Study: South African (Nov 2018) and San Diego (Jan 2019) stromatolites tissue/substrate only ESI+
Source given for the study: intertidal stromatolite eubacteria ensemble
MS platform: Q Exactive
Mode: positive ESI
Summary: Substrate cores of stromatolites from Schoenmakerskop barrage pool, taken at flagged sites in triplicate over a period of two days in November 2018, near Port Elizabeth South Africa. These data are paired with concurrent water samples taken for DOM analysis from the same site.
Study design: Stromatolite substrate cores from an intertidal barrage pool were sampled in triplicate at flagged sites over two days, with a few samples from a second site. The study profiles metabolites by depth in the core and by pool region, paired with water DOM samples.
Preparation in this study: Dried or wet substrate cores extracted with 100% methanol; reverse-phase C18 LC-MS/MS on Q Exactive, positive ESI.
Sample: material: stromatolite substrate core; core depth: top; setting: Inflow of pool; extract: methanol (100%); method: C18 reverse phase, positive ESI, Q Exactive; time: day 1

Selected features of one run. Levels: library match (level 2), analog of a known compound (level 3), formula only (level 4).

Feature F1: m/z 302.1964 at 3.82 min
[81.0701,151] "C6H9+"
[83.0856,67] "C6H11+"
[88.0393,112] "C3H6NO2+"
[90.0550,1000] "C3H8NO2+"
[93.0699,84] "C7H9+"
[95.0855,166] "C7H11+"
[107.0854,67] "C8H11+"
[149.1325,232] "C11H17+"
[167.1426,74] "C11H19O+"
[177.1273,112] "C12H17O+"
[256.1905,384] "C14H26NO3+ (CH2O2 lost)"
[266.1748,48] "C15H24NO3+ (2 H2O lost)"
[284.1860,123] "C15H26NO4+ (H2O lost)"
[302.1961,326] "C15H28NO5+ precursor"
Interpretation: C15H28NO5+; most likely C15H27NO5 as [M+H]+. No structure assigned.

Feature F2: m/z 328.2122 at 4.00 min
[81.0701,69] "C6H9+"
[93.0702,49] "C7H9+"
[95.0856,46] "C7H11+"
[107.0491,46] "C7H7O+"
[107.0855,41] "C8H11+"
[114.0551,125] "C5H8NO2+"
[116.0706,1000] "C5H10NO2+"
[149.1325,84] "C11H17+"
[177.1271,62] "C12H17O+"
[282.2067,254] "C16H28NO3+ (CH2O2 lost)"
[292.1907,79]
[310.2015,133] "C17H28NO4+ (H2O lost)"
[328.2118,381] "C17H30NO5+ precursor"
Interpretation: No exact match. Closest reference: 3-hydroxyundecanoyl proline, CCCCCCCCC(O)CC(=O)N1CCCC1C(=O)O ([M+H]+ 300.2169), shifted by +27.9949 (+CO). That gives C17H29NO5 ([M+H]+). The formula is firmer than the structure.

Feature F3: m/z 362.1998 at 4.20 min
[81.0700,86] "C6H9+"
[93.0699,50] "C7H9+"
[95.0855,106] "C7H11+"
[104.0528,1000] "C4H10NS+"
[133.0317,403] "C5H9O2S+"
[149.1324,131] "C11H17+"
[150.0583,817] "C5H12NO2S+"
[167.1431,51] "C11H19O+"
[177.1272,51] "C12H17O+"
[212.1643,54] "C12H22NO2+"
[268.1905,75] "C15H26NO3+ (C2H6O2S lost)"
[314.1961,174] "C16H28NO5+ (CH4S lost)"
[316.1940,342] "C16H30NO3S+ (CH2O2 lost)"
[362.1991,177] "C17H32NO5S+ precursor"
Interpretation: C17H32NO5S+; most likely C17H31NO5S as [M+H]+. No structure assigned. Likely class: Carboxylic acids and derivatives.

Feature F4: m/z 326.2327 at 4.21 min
[79.0544,59] "C6H7+"
[81.0700,103] "C6H9+"
[86.0965,1000] "C5H12N+"
[93.0698,144] "C7H9+"
[107.0854,69] "C8H11+"
[132.1018,505] "C6H14NO2+"
[135.1167,133]
[149.1327,50]
[153.1273,47]
[177.1272,86] "C12H17O+"
[262.2160,47] "C17H28NO+ (CH2O2 + H2O lost)"
[280.2269,141] "C17H30NO2+ (CH2O2 lost)"
Interpretation: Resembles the [M+H]+ spectrum of 3-hydroxylauroyl leucine (CCCCCCCCCC(O)CC(=O)NC(CC(C)C)C(=O)O, m/z 330.2639); the precursor differs by -H4. Formula C18H31NO4, [M+H]+. Reads as four fewer hydrogens (two more double bonds or rings). Treat the relationship as a lead only.

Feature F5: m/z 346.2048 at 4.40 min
[81.0701,449] "C6H9+"
[95.0856,514] "C7H11+"
[104.0529,793] "C4H10NS+"
[133.0318,296] "C5H9O2S+"
[137.1326,322] "C10H17+"
[150.0584,1000] "C5H12NO2S+"
[155.1431,248]
[161.1326,55] "C12H17+"
[252.1960,251] "C15H26NO2+ (C2H6O2S lost)"
[280.1889,69]
[298.2009,188] "C16H28NO4+ (CH4S lost)"
[300.1996,345] "C16H30NO2S+ (CH2O2 lost)"
[328.1942,56] "C17H30NO3S+ (H2O lost)"
[346.2040,223] "C17H32NO4S+ precursor"
Interpretation: Level 3: related to the [M+H]+ ion of 3-hydroxydecanoyl methionine, CCCCCCCC(O)CC(=O)NC(CCSC)C(=O)O, with +C2H2 (+26.0157 Da). So [M+H]+ of C17H31NO4S. The link is tentative.

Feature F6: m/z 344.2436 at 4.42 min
[81.0701,80] "C6H9+"
[86.0965,1000] "C5H12N+"
[93.0697,51] "C7H9+"
[95.0856,78] "C7H11+"
[132.1019,175] "C6H14NO2+"
[149.1325,143] "C11H17+"
[167.1431,87] "C11H19O+"
[185.1536,40] "C11H21O2+"
[194.1539,42] "C12H20NO+"
[212.1647,41] "C12H22NO2+"
[230.1758,105] "C12H24NO3+"
[280.2270,58] "C17H30NO2+ (CH2O2 + H2O lost)"
[298.2378,967] "C17H32NO3+ (CH2O2 lost)"
[344.2438,48] "C18H34NO5+ precursor"
Interpretation: C18H34NO5+; most likely C18H33NO5 as [M+H]+. No structure assigned.

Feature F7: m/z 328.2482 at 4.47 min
[81.0701,112] "C6H9+"
[86.0966,1000] "C5H12N+"
[95.0856,177] "C7H11+"
[132.1019,610] "C6H14NO2+"
[137.1324,73] "C10H17+"
[161.1320,59] "C12H17+"
[264.2331,71] "C17H30NO+ (CH2O2 + H2O lost)"
[282.2425,148] "C17H32NO2+ (CH2O2 lost)"
[310.2375,109] "C18H32NO3+ (H2O lost)"
Interpretation: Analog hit: 3-hydroxydecanoyl leucine | CCCCCCCC(O)CC(=O)NC(CC(C)C)C(=O)O | [M+H]+ | delta +26.0157 | +C2H2. Formula C18H33NO4, [M+H]+. Probably C2H2 more (two carbons and a double bond); the site is not known.

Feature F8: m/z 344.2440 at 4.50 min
[81.0700,75] "C6H9+"
[86.0965,1000] "C5H12N+"
[95.0859,70] "C7H11+"
[132.1019,266] "C6H14NO2+"
[149.1324,111]
[167.1428,42]
[298.2375,483] "C17H32NO3+ (CH2O2 lost)"
[326.2318,41] "C18H32NO4+ (H2O lost)"
[344.2417,82] "C18H34NO5+ precursor"
Interpretation: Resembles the [M+H]+ spectrum of 3-hydroxylauroyl leucine (CCCCCCCCCC(O)CC(=O)NC(CC(C)C)C(=O)O, m/z 330.2639); the precursor differs by +O -H2. Formula C18H33NO5, [M+H]+. Most simply CH2 oxidized to a carbonyl, position undetermined. Treat the relationship as a lead only.

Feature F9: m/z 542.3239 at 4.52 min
[86.0965,219] "C5H12N+"
[104.1070,805] "C5H14NO+"
[124.9998,98] "C2H6O4P+"
[184.0733,1000] "C5H15NO4P+"
[524.3129,63] "C28H47NO6P+ (H2O lost)"
[542.3239,126] "C28H49NO7P+ precursor"
Interpretation: [M+H]+ of LPC 20:5, C28H48NO7P (rule-based lipid annotation).

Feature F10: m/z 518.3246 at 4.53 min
[86.0965,179] "C5H12N+"
[104.1070,706] "C5H14NO+"
[124.9997,73] "C2H6O4P+"
[184.0733,1000] "C5H15NO4P+"
[500.3153,68] "C26H47NO6P+ (H2O lost)"
[518.3234,169] "C26H49NO7P+ precursor"
Interpretation: lysophosphatidylcholine; LPC 18:3; C26H48NO7P; [M+H]+.

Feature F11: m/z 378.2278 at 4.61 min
[81.0701,68] "C6H9+"
[93.0699,46] "C7H9+"
[95.0854,45] "C7H11+"
[107.0856,51] "C8H11+"
[120.0808,1000] "C8H10N+"
[146.0602,53] "C9H8NO+"
[149.1323,124] "C11H17+"
[166.0861,243] "C9H12NO2+"
[195.9707,66]
[332.2217,283] "C20H30NO3+ (CH2O2 lost)"
Interpretation: C21H32NO5+; most likely C21H31NO5 as [M+H]+. No structure assigned. Likely class: Carboxylic acids and derivatives.

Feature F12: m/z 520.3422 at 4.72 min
[86.0965,163] "C5H12N+"
[104.1070,706] "C5H14NO+"
[124.9999,74] "C2H6O4P+"
[144.1020,47] "C7H14NO2+"
[184.0733,1000] "C5H15NO4P+"
[236.1494,132]
[502.3304,80] "C26H49NO6P+ (H2O lost)"
Interpretation: lysophosphatidylcholine; LPC 18:2; C26H50NO7P; [M+H]+.

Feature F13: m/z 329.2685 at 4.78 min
[81.0700,673] "C6H9+"
[83.0856,422] "C6H11+"
[93.0699,364] "C7H9+"
[95.0854,468] "C7H11+"
[97.1012,377] "C7H13+"
[107.0855,360] "C8H11+"
[109.1012,317] "C8H13+"
[121.1012,1000] "C9H13+"
[123.1169,279] "C9H15+"
[135.1166,673] "C10H15+"
[149.1319,301] "C11H17+"
[219.2106,652] "C16H27+"
[237.2215,544] "C16H29O+ (C3H8O3 lost)"
[311.2575,600] "C19H35O3+ (H2O lost)"
Interpretation: Ion formula C19H37O4+; adduct and structure open. Likely class: Glycerolipids.

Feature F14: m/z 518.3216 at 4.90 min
[86.0965,142] "C5H12N+"
[104.1070,1000] "C5H14NO+"
[146.9818,178] "C2H5NaO4P+"
[313.2738,116] "C19H37O3+"
[459.2482,675] "C21H41NaO7P+ (C3H9N lost)"
[518.3212,183] "C24H50NNaO7P+ precursor"
Interpretation: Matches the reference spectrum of LPC 16:0: C24H50NO7P, ion [M+Na]+.

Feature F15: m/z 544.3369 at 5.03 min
[86.0965,177] "C5H12N+"
[104.1069,1000] "C5H14NO+"
[146.9816,318] "C2H5NaO4P+"
[339.2892,120] "C21H39O3+"
[485.2636,657] "C23H43NaO7P+ (C3H9N lost)"
[544.3369,195] "C26H52NNaO7P+ precursor"
Interpretation: [M+Na]+ of LPC 18:1, C26H52NO7P; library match, given at the level the spectrum supports. (lysophosphatidylcholine)

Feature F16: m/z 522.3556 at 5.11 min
[86.0965,199] "C5H12N+"
[104.1070,765] "C5H14NO+"
[124.9999,85] "C2H6O4P+"
[184.0732,1000] "C5H15NO4P+"
[504.3454,75] "C26H51NO6P+ (H2O lost)"
[522.3552,183] "C26H53NO7P+ precursor"
Interpretation: LPC 18:1, C26H52NO7P, [M+H]+; lysophosphatidylcholine by its class-specific fragments. Double-bond position and branching are not determined.

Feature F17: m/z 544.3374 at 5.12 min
[86.0964,156] "C5H12N+"
[104.1069,1000] "C5H14NO+"
[146.9817,177] "C2H5NaO4P+"
[339.2905,47] "C21H39O3+"
[485.2636,668] "C23H43NaO7P+ (C3H9N lost)"
[544.3366,134] "C26H52NNaO7P+ precursor"
Interpretation: C26H52NO7P, seen as [M+Na]+: LPC 18:1. Double-bond position and branching are not determined.

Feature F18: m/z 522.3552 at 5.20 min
[86.0964,199] "C5H12N+"
[104.1070,622] "C5H14NO+"
[124.9995,57] "C2H6O4P+"
[184.0732,1000] "C5H15NO4P+"
[504.3471,90]
[522.3531,142] "C26H53NO7P+ precursor"
Interpretation: Lipid: LPC 18:1 (C26H52NO7P, [M+H]+).

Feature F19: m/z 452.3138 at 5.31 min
[84.0809,86] "C5H10N+"
[155.0100,64] "C3H8O5P+"
[280.2999,1000] "C19H38N+"
[298.3102,462] "C19H40NO+"
[378.2751,59]
[434.3037,195]
[452.3138,265] "C22H47NO6P+ precursor"
Interpretation: C22H46NO6P, [M+H]+: LPE O-17:1 or an isomer (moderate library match).

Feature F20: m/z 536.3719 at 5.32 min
[86.0965,223] "C5H12N+"
[104.1069,690] "C5H14NO+"
[124.9996,69] "C2H6O4P+"
[184.0733,1000] "C5H15NO4P+"
[518.3632,65]
[536.3714,213] "C27H55NO7P+ precursor"
Interpretation: LPC 19:1, C27H54NO7P, [M+H]+; lysophosphatidylcholine by its class-specific fragments.
